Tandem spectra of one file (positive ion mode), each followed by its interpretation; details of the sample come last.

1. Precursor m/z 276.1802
85.0290 = 1000 = C4H5O2+;
276.1803 = 479 = C13H26NO5+ precursor;
115.0747 = 288 = C6H11O2+;
144.1022 = 269 = C7H14NO2+;
199.0963 = 253 = C10H15O4+ loss of C3H11NO;
69.0702 = 94 = C5H9+;
97.0629 = 82;
129.0760 = 65;
120.0807 = 64 = C8H10N+;
160.0854 = 64;
110.0692 = 63;
231.1247 = 50;
162.1112 = 45;
172.0880 = 40
-> Level 3: CAR 6:0;O | C13H25NO5 | [M+H]+. It comes off at 34 s.

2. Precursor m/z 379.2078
216.1223 = 1000 = C10H18NO4+;
295.1644 = 473 = C15H23N2O4+ loss of CH8O4;
150.0909 = 346 = C9H12NO+;
198.1121 = 318 = C10H16NO3+;
343.1862 = 231 = C16H27N2O6+ loss of 2 H2O;
182.1181 = 175 = C10H16NO2+;
180.1010 = 135 = C10H14NO2+;
217.1254 = 121;
325.1763 = 117 = C16H25N2O5+ loss of 3 H2O;
341.1695 = 94;
293.1505 = 84 = C15H21N2O4+ loss of CH10O4;
296.1673 = 83;
217.1526 = 81;
154.0868 = 79 = C8H12NO2+
-> Ion C16H31N2O8+, likely [M+H]+ of C16H30N2O8; structure open. Class: Carboxylic acids and derivatives. It comes off at 31 s.
Possible structures for C16H30N2O8 [M+H]+ (probability): CC(C)C(NC(=O)C(NCC(=O)C(O)C(O)C(O)CO)C(C)C)C(=O)O (in silico) 0.10; CC(C)C(NC(=O)C(NCC1(O)OCC(O)C(O)C1O)C(C)C)C(=O)O (in silico) 0.04; not listed 0.86

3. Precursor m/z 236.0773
193.0589 = 1000 = C7H7N5O2+•;
165.0644 = 397 = C6H7N5O+•;
218.0665 = 367 = C9H8N5O2+ loss of H2O;
173.0455 = 244 = C8H5N4O+ loss of CH5NO2;
201.0397 = 223 = C9H5N4O2+ loss of H2O + NH3;
192.0873 = 222 = C8H10N5O+ loss of CO2;
164.0563 = 179 = C6H6N5O+ loss of C3H4O2;
148.0407 = 164;
180.0514 = 141 = C6H6N5O2+ loss of C3H4O;
190.0723 = 134 = C8H8N5O+ loss of CH2O2;
194.0645 = 130;
175.0597 = 126;
163.0605 = 125 = C7H7N4O+ loss of C2H3NO2;
121.0405 = 124 = C6H5N2O+
-> Ion C9H10N5O3+, likely [M+H]+ of C9H9N5O3; structure open. Class: Pteridines and derivatives. It comes off at 39 s.
Possible structures for C9H9N5O3 [M+H]+ (probability): 2-amino-6-(1-hydroxy-2-oxopropyl)-3H-pteridin-4-one, CC(=O)C(O)c1cnc2nc(N)[nH]c(=O)c2n1 0.29; not listed 0.71

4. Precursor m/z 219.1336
86.0970 = 1000 = C5H12N+;
132.1019 = 362 = C6H14NO2+ loss of C3H5NO2;
60.0473 = 253;
158.0587 = 213;
132.0437 = 210;
130.0668 = 186;
173.1290 = 125 = C8H17N2O2+ loss of CH2O2;
157.0742 = 102;
175.0887 = 84;
128.1051 = 73;
172.0961 = 52 = C8H14NO3+ loss of CH5NO;
85.0294 = 51 = C4H5O2+;
95.0625 = 49;
74.0611 = 34
-> Ion C9H19N2O4+, likely [M+H]+ of C9H18N2O4; structure open. Class: Carboxylic acids and derivatives. It comes off at 37 s.
Possible structures for C9H18N2O4 [M+H]+ (probability): Serylleucine, CC(C)CC(NC(=O)C(N)CO)C(=O)O 0.30; Ser-Ile, CCC(C)C(NC(=O)C(N)CO)C(=O)O 0.06; not listed 0.64

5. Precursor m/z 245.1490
245.1488 = 1000 = C11H21N2O4+ precursor;
114.0547 = 187 = C5H8NO2+;
140.0702 = 120 = C7H10NO2+;
100.0760 = 92 = C5H10NO+;
70.0662 = 86 = C4H8N+;
158.0802 = 49;
85.0292 = 47 = C4H5O2+;
116.0707 = 45 = C5H10NO2+;
84.0449 = 23 = C4H6NO+;
112.0758 = 18 = C6H10NO+;
243.1608 = 17;
215.1380 = 14 = C10H19N2O3+ loss of CH2O;
86.0970 = 11 = C5H12N+;
115.0593 = 10
-> Ion C11H21N2O4+, likely [M]+ of C11H21N2O4; structure open. Class: Carboxylic acids and derivatives. It comes off at 21 s.
Possible structures for C11H21N2O4 [M]+ (probability): C[N+](C)(C)C(CO)C(=O)N1CCCC1C(=O)O (in silico) 0.18; not listed 0.82

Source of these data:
Source given for the study: food metagenome
Acquired on: maXis
Study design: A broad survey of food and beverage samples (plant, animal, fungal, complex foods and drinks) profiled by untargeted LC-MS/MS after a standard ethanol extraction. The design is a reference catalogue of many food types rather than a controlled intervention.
Sample metadata: method: C18 reverse phase UHPLC, ESI positive, Bruker maXis impact HD; extract: ethanol-water (19:1); setting: solid material, frozen; material: Trout_raw
Project: GFOP - Food - Beverage - Data set 1
